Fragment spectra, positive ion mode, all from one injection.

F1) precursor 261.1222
70-100%: 70.0649 [C4H8N+] / 77.0383 [C6H5+] | 30-70%: 65.0390 [C5H5+] | 10-30%: 107.0510 / 91.0531 [C7H7+] / 108.0504 / 68.0515 / 79.0558 / 55.0173 [C3H3O+] / 81.0311 | 0-10%: 51.0220 [C4H3+] / 65.9145 / 56.0219 / 80.0472 / 96.0455 [C5H6NO+] / 71.0386 / 71.0693 / 52.0246 / 98.0593 [C5H8NO+] / 53.0388 [C4H5+] / 168.0843 / 155.0640 / 67.0406 / 78.0409 / 94.0649 / 80.8713 / 116.9308 / 91.0268
Annotation?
[M+H]+ of C14H16N2O3: cyclo(tyrosyl-prolyl), O=C1NC(Cc2ccc(O)cc2)C(=O)N2CCCC12, or an isomer much like it. Class: Carboxylic acids and derivatives. (p = 0.91). tR 1.0 min.
Possible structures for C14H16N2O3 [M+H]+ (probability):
cyclo(tyrosyl-prolyl), O=C1NC(Cc2ccc(O)cc2)C(=O)N2CCCC12, p=0.91
not listed, p=0.09

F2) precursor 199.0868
70-100%: 77.0390 [C6H5+] / 51.0230 [C4H3+] | 30-70%: 126.0448 / 101.0397 [C8H5+ loss of C4H6N2O] | 10-30%: 127.0515 / 128.0518 / 152.0482 [C11H6N+ loss of CH5NO] / 75.0233 / 86.0140 / 78.0445 / 65.0365 / 179.0619 / 153.0513 / 52.0193 [C3H2N+] | 0-10%: 90.0320 [C6H4N+] / 115.0541 [C9H7+ loss of C3H4N2O] / 159.9594 / 72.9369 / 114.0451 / 139.0321 / 60.9859 / 102.0436 / 130.0644 [C9H8N+ loss of C3H3NO] / 137.0370 / 124.0238 / 76.0311 / 125.0385 / 89.0382 [C7H5+] / 54.9477 / 63.0215 [C5H3+] / 154.0539 / 58.0639 / 56.0605
Identity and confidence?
Ion C12H11N2O+, likely [M+H]+ of C12H10N2O; structure open. (p = 0.96). tR 1.0 min.

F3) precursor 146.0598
70-100%: 51.0114 | 10-30%: 52.0167 / 55.9227 / 64.0181 [C4H2N+ loss of C5H6O] / 65.0244 | 0-10%: 74.0000 / 53.0261 / 52.9907 / 63.0091 / 89.0218 / 77.0284 / 52.0071 / 66.0262 / 50.0034 / 91.0337
Identity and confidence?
Best ion formula, uncertain: C9H8NO+. (p = 0.87). tR 1.1 min.

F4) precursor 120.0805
70-100%: 51.0225 [C4H3+ loss of C4H7N] | 10-30%: 50.0142 / 74.0151 | 0-10%: 55.9361 / 63.0214 [C5H3+ loss of C3H7N] / 65.0359 / 67.0279 / 75.0184 / 77.0411 / 62.0135
What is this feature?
The ion is C8H10N+. (p = 1.00). tR 1.2 min.

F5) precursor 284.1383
70-100%: 77.0382 [C6H5+] | 30-70%: 130.0647 [C9H8N+] / 103.0540 [C8H7+] | 10-30%: 128.0481 [C9H6N+] / 51.0219 [C4H3+] | 0-10%: 117.0579 / 108.0440 / 70.0641 [C4H8N+] / 104.0559 / 115.0500 [C4H7N2O2+] / 145.0380 / 102.0468 / 63.0188 / 61.0121 / 91.0506 [C2H7N2O2+] / 131.0694 / 79.0569 / 59.0458 / 177.0553 / 207.0841 / 193.0775 / 144.0775 / 140.0460 / 78.0427 / 240.0636 / 156.0782
What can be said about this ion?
[M+H]+ of C16H17N3O2. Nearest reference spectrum cyclo(L-Trp-L-Pro), O=C1NC(Cc2c[nH]c3ccccc23)C(=O)N2CCCC12; the fit is partial, so an isomer is as likely. Class: Organic acids and derivatives > Carboxylic acids and derivatives. tR 1.3 min.

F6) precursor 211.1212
70-100%: 127.0546 [C10H7+ loss of C4H8N2] / 154.0640 [C11H8N+ loss of C3H7N] | 30-70%: 77.0373 [C6H5+] / 89.0369 [C7H5+] / 115.0544 [C9H7+ loss of C5H8N2] / 102.0457 / 128.0508 / 140.0488 [C10H6N+ loss of C4H9N] | 10-30%: 75.0241 / 78.0430 / 141.0540 / 55.9348 / 113.0398 [C9H5+ loss of C5H10N2] / 95.0601 [C5H7N2+] / 90.0454 / 53.0382 [C4H5+] / 56.9633 / 139.0560 / 91.0522 | 0-10%: 182.0906 / 181.0759 [C12H9N2+ loss of C2H6] / 153.0546 / 62.0129 / 81.0554 / 103.0533 [C8H7+] / 101.0399 [C8H5+] / 51.0215 [C4H3+] / 129.0527 / 114.0323 / 170.0638 / 111.0065 / 155.0726 / 164.0470 / 99.0203 / 179.0577
Identity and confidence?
Ion C14H15N2+, likely [M+H]+ of C14H14N2; structure open. (p = 0.92). tR 1.3 min.
Possible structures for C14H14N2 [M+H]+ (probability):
1-propyl-9H-pyrido[3,4-b]indole, CCCc1nccc2c1[nH]c1ccccc12, p=0.41
not listed, p=0.59

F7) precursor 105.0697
70-100%: 51.0231 [C4H3+ loss of C4H6] / 50.0147 | 10-30%: 52.0288 | 0-10%: 63.0208 / 53.0123 / 74.0148 / 77.0387 [C6H5+ loss of C2H4]
What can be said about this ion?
The ion is C8H9+. (p = 1.00). tR 1.4 min.

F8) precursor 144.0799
70-100%: 89.0380 [C7H5+ loss of C3H5N] | 30-70%: 63.0226 [C5H3+ loss of C5H7N] / 51.0230 [C4H3+ loss of C6H7N] / 65.0384 [C5H5+ loss of C5H5N] | 10-30%: 74.0153 / 64.0282 / 115.0506 / 91.0533 [C7H7+ loss of C3H3N] / 61.0068 / 56.9629 | 0-10%: 77.0381 [C6H5+ loss of C4H5N] / 98.0130 / 55.9334 / 114.0511 / 101.0366 / 86.0139 / 117.0541 / 82.9394 / 78.0398 / 90.0417
Which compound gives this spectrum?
The ion is C10H10N+. Class: Quinolines and derivatives. (p = 1.00). tR 1.5 min.

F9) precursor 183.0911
70-100%: 63.0223 [C5H3+] / 89.0391 [C7H5+ loss of C5H6N2] | 30-70%: 77.0371 [C6H5+] / 51.0224 [C4H3+] / 87.0213 / 53.0379 [C4H5+] | 10-30%: 137.0377 / 113.0378 [C9H5+ loss of C3H6N2] / 78.0423 / 65.0378 [C5H5+] / 139.0519 / 62.0142 / 102.0404 / 61.0066 / 74.0147 / 114.0376 / 140.0569 / 127.0550 [C10H7+ loss of C2H4N2] / 128.0648 / 128.0535 / 103.0526 [C8H7+ loss of C4H4N2] / 101.0374 [C8H5+ loss of C4H6N2] | 0-10%: 126.0469 / 76.0306 / 75.0237 / 181.0752 / 65.0211 / 105.0421 / 66.0409 / 138.0330 / 179.0617 / 64.0172 [C4H2N+] / 164.0498 / 80.0472 / 165.0472 / 153.0508
Which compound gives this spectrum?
The ion is C12H11N2+. (p = 1.00). tR 1.7 min.

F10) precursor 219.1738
70-100%: 115.0535 [C9H7+] / 91.0534 [C7H7+] / 77.0382 [C6H5+] | 30-70%: 65.0372 [C5H5+] / 78.0445 / 129.0679 | 10-30%: 53.0391 [C4H5+] / 79.0548 [C6H7+] / 51.0223 [C4H3+] / 103.0528 [C8H7+] / 128.0619 / 66.0545 / 55.0548 [C4H7+] / 72.9358 / 117.0697 [C9H9+] | 0-10%: 153.8151 / 116.0617 / 80.0612 / 131.0845 [C10H11+ loss of C5H12O] / 127.0500 / 141.0701 / 105.0696 [C8H9+] / 67.0515 / 141.0484 / 150.0448 / 92.0588 / 153.0645 / 63.0215 / 131.0441 / 144.0549
Which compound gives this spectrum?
The ion is C15H23O+. (p = 0.99). tR 1.7 min.

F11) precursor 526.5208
70-100%: 57.0692 [C4H9+] | 30-70%: 71.0853 [C5H11+] / 70.0641 / 88.0757 | 10-30%: 85.1009 [C6H13+] / 58.0727 / 73.0279 [C3H5O2+] / 55.0541 [C4H7+] / 106.0823 / 211.2359 / 95.0856 [C7H11+] / 89.0778 | 0-10%: 220.0716 / 83.0836 / 131.0728 / 147.0976 / 103.0910 / 158.0956 / 127.0065 / 102.0868 / 173.1128 / 352.1335 / 137.1331 / 185.0999 / 512.3085 / 309.0738 / 148.0870 / 213.0529 / 195.0814 / 157.0944 / 86.0588 / 456.2301 / 233.0011 / 316.1888 / 325.1795 / 457.2491
Annotation?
The ion is C33H68NO3+. (p = 0.96). tR 1.8 min.

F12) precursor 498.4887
70-100%: 57.0694 [C4H9+] | 30-70%: 70.0651 / 88.0742 / 71.0861 [C5H11+] | 10-30%: 55.0532 [C4H7+] / 67.0519 / 58.0716 / 85.0998 [C6H13+] / 73.0282 [C3H5O2+] | 0-10%: 89.0774 / 69.0697 [C5H9+] / 72.0884 / 98.1006 / 377.3304 / 55.0402 / 74.0547 / 95.0853 [C7H11+] / 491.2657 / 86.0992 / 102.0886 / 96.0828 / 247.9647 / 56.0500 / 106.0822 / 83.0854 / 59.0637 / 461.0484 / 271.2753 / 120.0470 / 137.0522 / 136.0600 / 289.2828 / 174.2225
What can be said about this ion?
The ion is C31H64NO3+. (p = 0.93). tR 2.3 min.

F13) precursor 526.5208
70-100%: 57.0699 [C4H9+] | 30-70%: 70.0650 / 88.0755 | 10-30%: 71.0854 [C5H11+] / 55.0536 [C4H7+] | 0-10%: 95.0847 [C7H11+] / 81.0689 [C6H9+] / 106.0847 / 73.0280 [C3H5O2+] / 67.0548 [C5H7+] / 85.1007 [C6H13+] / 69.0700 [C5H9+] / 58.0723 / 102.0910 / 283.2641 / 83.0832
Annotation?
The ion is C33H68NO3+. (p = 0.96). tR 2.8 min.

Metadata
Sample origin: Antarctic bacteria
Acquired on: Agilent QTOF
Preparation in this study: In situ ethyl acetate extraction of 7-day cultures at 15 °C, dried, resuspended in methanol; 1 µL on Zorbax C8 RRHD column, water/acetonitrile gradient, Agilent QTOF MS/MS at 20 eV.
Medium: M2
Treatment: sodium nitroprusside (SNP)
Data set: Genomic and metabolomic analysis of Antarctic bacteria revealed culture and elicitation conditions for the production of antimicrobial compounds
